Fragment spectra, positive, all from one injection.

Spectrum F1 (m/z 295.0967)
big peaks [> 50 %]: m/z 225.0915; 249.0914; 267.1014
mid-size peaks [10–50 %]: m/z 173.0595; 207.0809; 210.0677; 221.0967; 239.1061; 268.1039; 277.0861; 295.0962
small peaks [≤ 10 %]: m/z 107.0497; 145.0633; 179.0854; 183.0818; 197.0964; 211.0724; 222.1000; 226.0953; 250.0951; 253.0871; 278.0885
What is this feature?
The ion is C18H15O4+. (p = 1.00). Elutes at 222 s.
Peak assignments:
295.0962 C18H15O4+ precursor
277.0861 C18H13O3+
267.1014 C17H15O3+
253.0871 C16H13O3+
249.0914 C17H13O2+
239.1061 C16H15O2+
225.0915 C15H13O2+
221.0967 C16H13O+
210.0677 C14H10O2+•
207.0809 C15H11O+
197.0964 C14H13O+
179.0854 C14H11+
173.0595 C11H9O2+
107.0497 C7H7O+

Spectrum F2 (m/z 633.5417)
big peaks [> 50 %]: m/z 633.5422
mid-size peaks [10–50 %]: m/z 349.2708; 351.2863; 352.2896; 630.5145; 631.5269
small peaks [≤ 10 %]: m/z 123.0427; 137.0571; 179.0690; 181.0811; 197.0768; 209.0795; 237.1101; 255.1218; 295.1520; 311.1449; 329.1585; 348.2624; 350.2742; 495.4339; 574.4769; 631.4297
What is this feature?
Not annotated. Elutes at 599 s.

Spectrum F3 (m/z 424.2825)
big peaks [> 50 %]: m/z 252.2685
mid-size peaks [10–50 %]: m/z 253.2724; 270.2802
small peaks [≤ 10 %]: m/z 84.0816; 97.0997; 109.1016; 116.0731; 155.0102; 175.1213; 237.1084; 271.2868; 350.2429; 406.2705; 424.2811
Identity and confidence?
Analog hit: LPE O-16:1 | [M+H]+ | delta -14.0157 | -CH2. Ion C20H43NO6P+, neutral C20H42NO6P. Most simply one CH2 fewer (demethylated form or lower homolog), position undetermined. The scaffold is a hypothesis. Elutes at 376 s.
Peak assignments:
424.2811 C20H43NO6P+ precursor
406.2705 C20H41NO5P+
270.2802 C17H36NO+
252.2685 C17H34N+
155.0102 C3H8O5P+
84.0816 C5H10N+

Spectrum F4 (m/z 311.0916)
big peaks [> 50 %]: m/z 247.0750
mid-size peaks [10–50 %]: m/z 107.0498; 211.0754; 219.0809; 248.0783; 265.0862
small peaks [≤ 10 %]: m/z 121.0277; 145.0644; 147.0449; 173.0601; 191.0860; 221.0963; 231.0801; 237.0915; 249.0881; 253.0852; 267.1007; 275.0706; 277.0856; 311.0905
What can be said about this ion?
C18H15O5+; most likely C18H14O5 as [M+H]+. No structure assigned. (p = 0.88). Elutes at 209 s.
Peak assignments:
311.0905 C18H15O5+ precursor
275.0706 C18H11O3+
267.1007 C17H15O3+
265.0862 C17H13O3+
253.0852 C16H13O3+
247.0750 C17H11O2+
237.0915 C16H13O2+
221.0963 C16H13O+
219.0809 C16H11O+
211.0754 C14H11O2+
191.0860 C15H11+
147.0449 C9H7O2+
145.0644 C10H9O+
121.0277 C7H5O2+
107.0498 C7H7O+

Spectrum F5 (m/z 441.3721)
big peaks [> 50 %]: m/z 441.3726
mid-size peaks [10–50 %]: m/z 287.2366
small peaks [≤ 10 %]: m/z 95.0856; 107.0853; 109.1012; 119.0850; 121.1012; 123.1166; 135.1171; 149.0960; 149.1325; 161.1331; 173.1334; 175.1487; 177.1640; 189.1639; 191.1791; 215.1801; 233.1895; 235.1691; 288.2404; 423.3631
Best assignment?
Formula C30H48O2, ion [M+H]+. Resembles 11-oxo-alpha-amyrin (CC1CCC2(C)CCC3(C)C(=CC(=O)C4C5(C)CCC(O)C(C)(C)C5CCC43C)C2C1C) but not peak for peak; possibly an isomer. Elutes at 525 s.
Peak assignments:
441.3726 C30H49O2+ precursor
423.3631 C30H47O+
287.2366 C20H31O+
235.1691 C15H23O2+
233.1895 C16H25O+
215.1801 C16H23+
191.1791 C14H23+
189.1639 C14H21+
177.1640 C13H21+
175.1487 C13H19+
161.1331 C12H17+
149.1325 C11H17+
149.0960 C10H13O+
135.1171 C10H15+
123.1166 C9H15+
121.1012 C9H13+
119.0850 C9H11+
109.1012 C8H13+
107.0853 C8H11+
95.0856 C7H11+

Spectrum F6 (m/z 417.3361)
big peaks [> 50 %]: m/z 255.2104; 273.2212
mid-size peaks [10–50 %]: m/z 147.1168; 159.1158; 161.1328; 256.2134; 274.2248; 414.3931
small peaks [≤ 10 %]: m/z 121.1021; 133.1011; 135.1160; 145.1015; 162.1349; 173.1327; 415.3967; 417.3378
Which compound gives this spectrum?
C27H44O3, [M+H]+: Tigogenin or an isomer (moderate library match). CC1CCC2(OC1)OC1CC3C4CCC5CC(O)CCC5(C)C4CCC3(C)C1C2C. Elutes at 504 s.
Peak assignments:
417.3378 C27H45O3+ precursor
273.2212 C19H29O+
255.2104 C19H27+
173.1327 C13H17+
161.1328 C12H17+
147.1168 C11H15+
145.1015 C11H13+
135.1160 C10H15+
133.1011 C10H13+
121.1021 C9H13+

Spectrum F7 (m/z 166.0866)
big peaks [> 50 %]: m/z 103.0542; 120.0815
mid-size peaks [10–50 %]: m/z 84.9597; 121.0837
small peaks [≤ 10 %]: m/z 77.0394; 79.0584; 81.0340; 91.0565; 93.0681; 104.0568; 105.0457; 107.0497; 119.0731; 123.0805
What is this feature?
Neutral formula C9H11NO2 ([M+H]+); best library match Phenylalanine, SMILES NC(Cc1ccccc1)C(=O)O. Elutes at 31 s.
Peak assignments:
120.0815 C8H10N+ phenylalanine immonium
107.0497 C7H7O+
103.0542 C8H7+

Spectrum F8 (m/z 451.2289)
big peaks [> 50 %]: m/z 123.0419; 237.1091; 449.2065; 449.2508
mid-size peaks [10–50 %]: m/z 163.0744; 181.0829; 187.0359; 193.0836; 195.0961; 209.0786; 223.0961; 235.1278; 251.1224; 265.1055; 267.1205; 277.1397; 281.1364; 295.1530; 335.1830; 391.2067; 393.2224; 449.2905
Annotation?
Not annotated. Elutes at 668 s.

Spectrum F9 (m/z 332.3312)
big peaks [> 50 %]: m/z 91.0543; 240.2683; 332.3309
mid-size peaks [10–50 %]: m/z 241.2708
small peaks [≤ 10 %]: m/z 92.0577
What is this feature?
Benzyl-dimethyl-tetradecylammonium, CCCCCCCCCCCCCC[N+](C)(C)Cc1ccccc1 or a close isomer (C23H42N, [M]+). (p = 0.97). Elutes at 425 s.
Peak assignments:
332.3309 C23H42N+ precursor
240.2683 C16H34N+
91.0543 C7H7+
Chance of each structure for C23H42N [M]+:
0.97 Benzyl-dimethyl-tetradecylammonium, CCCCCCCCCCCCCC[N+](C)(C)Cc1ccccc1
0.03 something else

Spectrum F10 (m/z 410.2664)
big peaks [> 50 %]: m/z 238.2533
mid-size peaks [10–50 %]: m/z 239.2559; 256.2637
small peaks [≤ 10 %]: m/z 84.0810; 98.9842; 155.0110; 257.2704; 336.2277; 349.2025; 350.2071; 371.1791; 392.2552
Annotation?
[M+H]+ of LPE O-14:1, C19H40NO6P. (p = 0.92). Elutes at 358 s.
Peak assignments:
392.2552 C19H39NO5P+
256.2637 C16H34NO+
238.2533 C16H32N+
155.0110 C3H8O5P+
98.9842 H4O4P+
84.0810 C5H10N+

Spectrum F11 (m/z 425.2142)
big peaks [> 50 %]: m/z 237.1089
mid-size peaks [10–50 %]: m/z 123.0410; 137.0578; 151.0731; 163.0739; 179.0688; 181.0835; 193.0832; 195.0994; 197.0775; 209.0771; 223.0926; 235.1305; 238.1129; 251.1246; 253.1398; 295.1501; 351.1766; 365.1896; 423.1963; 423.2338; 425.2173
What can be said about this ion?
C20H34NaO8+; most likely C20H34O8 as [M+Na]+. No structure assigned. (p = 0.90). Elutes at 665 s.
Peak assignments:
425.2173 C20H34NaO8+ precursor
351.1766 C17H28NaO6+
251.1246 C12H20NaO4+
235.1305 C12H20NaO3+
195.0994 C9H16NaO3+
193.0832 C9H14NaO3+
181.0835 C8H14NaO3+
179.0688 C8H12NaO3+
163.0739 C8H12NaO2+
151.0731 C7H12NaO2+
137.0578 C6H10NaO2+

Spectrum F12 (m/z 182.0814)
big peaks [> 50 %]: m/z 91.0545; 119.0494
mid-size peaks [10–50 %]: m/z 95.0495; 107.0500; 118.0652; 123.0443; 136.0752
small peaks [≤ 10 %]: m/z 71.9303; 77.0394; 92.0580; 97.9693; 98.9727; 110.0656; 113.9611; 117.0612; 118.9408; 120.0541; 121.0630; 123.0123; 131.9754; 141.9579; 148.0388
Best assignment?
C9H11NO3, [M+H]+: Tyrosine or an isomer (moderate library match). C(N)(Cc1ccc(O)cc1)C(=O)O. Elutes at 21 s.
Peak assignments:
136.0752 C8H10NO+
119.0494 C8H7O+
107.0500 C7H7O+
95.0495 C6H7O+
91.0545 C7H7+
77.0394 C6H5+

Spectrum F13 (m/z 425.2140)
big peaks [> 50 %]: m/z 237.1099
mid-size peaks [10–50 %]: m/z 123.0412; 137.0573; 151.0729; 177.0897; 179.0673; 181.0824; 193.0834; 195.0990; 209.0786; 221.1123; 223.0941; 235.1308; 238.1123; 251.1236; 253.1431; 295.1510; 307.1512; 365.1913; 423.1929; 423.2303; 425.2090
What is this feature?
C20H34NaO8+; most likely C20H34O8 as [M+Na]+. No structure assigned. (p = 0.90). Elutes at 696 s.
Peak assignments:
307.1512 C15H24NaO5+
295.1510 C14H24NaO5+
253.1431 C14H21O4+
235.1308 C12H20NaO3+
223.0941 C10H16NaO4+
209.0786 C9H14NaO4+
195.0990 C9H16NaO3+
193.0834 C9H14NaO3+
179.0673 C8H12NaO3+
177.0897 C9H14NaO2+
151.0729 C7H12NaO2+
137.0573 C6H10NaO2+

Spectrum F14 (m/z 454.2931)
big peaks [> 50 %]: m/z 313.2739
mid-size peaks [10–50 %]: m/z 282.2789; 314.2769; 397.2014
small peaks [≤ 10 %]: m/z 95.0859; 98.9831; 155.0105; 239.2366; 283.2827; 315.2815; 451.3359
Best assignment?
lysophosphatidylethanolamine; LPE 16:0; C21H44NO7P; [M+H]+. Elutes at 385 s.
Peak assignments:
313.2739 C19H37O3+
282.2789 C18H36NO+
155.0105 C3H8O5P+
95.0859 C7H11+

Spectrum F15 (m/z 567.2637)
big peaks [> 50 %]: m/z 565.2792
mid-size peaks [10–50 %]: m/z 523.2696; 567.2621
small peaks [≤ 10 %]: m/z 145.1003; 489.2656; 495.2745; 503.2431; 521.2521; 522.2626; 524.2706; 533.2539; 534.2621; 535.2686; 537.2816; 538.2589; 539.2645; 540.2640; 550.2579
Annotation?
No annotation. Elutes at 506 s.

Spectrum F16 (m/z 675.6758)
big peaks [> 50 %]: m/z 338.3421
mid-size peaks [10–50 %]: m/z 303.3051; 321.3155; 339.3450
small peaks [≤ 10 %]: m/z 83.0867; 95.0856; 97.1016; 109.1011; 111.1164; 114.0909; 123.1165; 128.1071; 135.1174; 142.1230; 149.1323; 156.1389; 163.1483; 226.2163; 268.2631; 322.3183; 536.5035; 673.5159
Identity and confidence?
The ion is C44H87N2O2+. Likely class: Fatty Acyls. (p = 0.99). Elutes at 548 s.
Peak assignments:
338.3421 C22H44NO+
321.3155 C22H41O+
303.3051 C22H39+
149.1323 C11H17+
142.1230 C8H16NO+
135.1174 C10H15+
111.1164 C8H15+
109.1011 C8H13+
97.1016 C7H13+

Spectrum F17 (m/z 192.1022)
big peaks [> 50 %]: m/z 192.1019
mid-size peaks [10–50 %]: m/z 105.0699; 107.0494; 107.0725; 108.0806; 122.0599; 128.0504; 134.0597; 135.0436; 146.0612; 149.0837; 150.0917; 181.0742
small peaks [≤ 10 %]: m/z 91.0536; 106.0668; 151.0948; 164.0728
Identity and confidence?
The ion is C11H14NO2+. Likely class: Pyridines and derivatives. (p = 1.00). Elutes at 155 s.
Peak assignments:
192.1019 C11H14NO2+ precursor
150.0917 C9H12NO+
149.0837 C9H11NO+•
146.0612 C9H8NO+
135.0436 C8H7O2+
134.0597 C8H8NO+
128.0504 C9H6N+
122.0599 C7H8NO+
108.0806 C7H10N+
107.0725 C7H9N+•
107.0494 C7H7O+
105.0699 C8H9+
91.0536 C7H7+

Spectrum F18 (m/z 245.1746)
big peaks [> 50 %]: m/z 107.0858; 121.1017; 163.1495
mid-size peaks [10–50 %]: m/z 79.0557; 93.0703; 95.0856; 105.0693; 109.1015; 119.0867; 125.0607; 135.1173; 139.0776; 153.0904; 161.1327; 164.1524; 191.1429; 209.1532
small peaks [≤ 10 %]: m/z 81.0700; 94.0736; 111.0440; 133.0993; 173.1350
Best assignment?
C13H25O4+; most likely C13H24O4 as [M+H]+. No structure assigned. (p = 0.95). Elutes at 196 s.
Peak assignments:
209.1532 C13H21O2+
191.1429 C13H19O+
161.1327 C12H17+
135.1173 C10H15+
125.0607 C7H9O2+
121.1017 C9H13+
111.0440 C6H7O2+
109.1015 C8H13+
107.0858 C8H11+
105.0693 C8H9+
95.0856 C7H11+
93.0703 C7H9+
81.0700 C6H9+

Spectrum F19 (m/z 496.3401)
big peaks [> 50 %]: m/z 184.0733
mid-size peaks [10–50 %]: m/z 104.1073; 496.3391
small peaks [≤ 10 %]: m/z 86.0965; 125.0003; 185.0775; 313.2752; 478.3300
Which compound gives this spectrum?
LPC 16:0, C24H50NO7P, [M+H]+; lysophosphatidylcholine by its class-specific fragments. Elutes at 390 s.
Peak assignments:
496.3391 C24H51NO7P+ precursor
313.2752 C19H37O3+
184.0733 C5H15NO4P+
125.0003 C2H6O4P+
104.1073 C5H14NO+
86.0965 C5H12N+

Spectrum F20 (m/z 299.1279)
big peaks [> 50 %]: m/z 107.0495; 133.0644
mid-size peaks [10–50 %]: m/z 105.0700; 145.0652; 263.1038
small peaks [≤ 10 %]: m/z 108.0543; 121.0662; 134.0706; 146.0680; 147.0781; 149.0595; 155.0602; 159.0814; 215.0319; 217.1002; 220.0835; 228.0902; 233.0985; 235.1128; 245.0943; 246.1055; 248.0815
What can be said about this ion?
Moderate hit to Enterolactone, c1(CC2C(=O)OCC2Cc2cccc(O)c2)cccc(O)c1; C18H18O4 as [M+H]+. The formula is firmer than the structure. Elutes at 266 s.
Peak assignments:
235.1128 C17H15O+
159.0814 C11H11O+
149.0595 C9H9O2+
145.0652 C10H9O+
133.0644 C9H9O+
107.0495 C7H7O+
105.0700 C8H9+

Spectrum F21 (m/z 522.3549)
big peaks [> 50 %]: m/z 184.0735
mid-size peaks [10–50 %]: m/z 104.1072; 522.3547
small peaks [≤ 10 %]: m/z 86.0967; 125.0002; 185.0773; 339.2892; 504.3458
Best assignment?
lysophosphatidylcholine; LPC 18:1; C26H52NO7P; [M+H]+. Elutes at 400 s.
Peak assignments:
522.3547 C26H53NO7P+ precursor
504.3458 C26H51NO6P+
339.2892 C21H39O3+
184.0735 C5H15NO4P+
125.0002 C2H6O4P+
104.1072 C5H14NO+
86.0967 C5H12N+

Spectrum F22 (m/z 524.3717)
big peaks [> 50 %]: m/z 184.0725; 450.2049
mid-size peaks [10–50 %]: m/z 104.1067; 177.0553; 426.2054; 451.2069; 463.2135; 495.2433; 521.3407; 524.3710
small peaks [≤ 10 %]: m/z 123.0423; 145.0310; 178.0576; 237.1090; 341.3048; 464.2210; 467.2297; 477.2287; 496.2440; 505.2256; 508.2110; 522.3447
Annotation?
[M+H]+ of LPC 18:0, C26H54NO7P (rule-based lipid annotation). Elutes at 432 s.
Peak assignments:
524.3710 C26H55NO7P+ precursor
341.3048 C21H41O3+
184.0725 C9H12O4+•
177.0553 C10H9O3+
104.1067 C5H14NO+

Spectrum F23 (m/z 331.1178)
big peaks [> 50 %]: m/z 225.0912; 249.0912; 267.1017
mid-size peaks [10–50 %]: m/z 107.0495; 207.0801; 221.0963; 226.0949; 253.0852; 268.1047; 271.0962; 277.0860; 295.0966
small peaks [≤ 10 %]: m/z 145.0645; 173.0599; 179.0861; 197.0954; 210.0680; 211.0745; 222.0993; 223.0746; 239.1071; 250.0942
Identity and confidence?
C18H19O6+; most likely C18H18O6 as [M+H]+. No structure assigned. (p = 1.00). Elutes at 223 s.
Peak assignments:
295.0966 C18H15O4+
277.0860 C18H13O3+
271.0962 C16H15O4+
267.1017 C17H15O3+
253.0852 C16H13O3+
249.0912 C17H13O2+
239.1071 C16H15O2+
225.0912 C15H13O2+
223.0746 C15H11O2+
221.0963 C16H13O+
207.0801 C15H11O+
197.0954 C14H13O+
179.0861 C14H11+
173.0599 C11H9O2+
145.0645 C10H9O+
107.0495 C7H7O+

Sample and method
Source: Ceratotherium simum simum
Mass spectrometer: maXis
Preparation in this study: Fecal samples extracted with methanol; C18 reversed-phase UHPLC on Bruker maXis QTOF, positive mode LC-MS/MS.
Extract: methanol
Material: feces
Method: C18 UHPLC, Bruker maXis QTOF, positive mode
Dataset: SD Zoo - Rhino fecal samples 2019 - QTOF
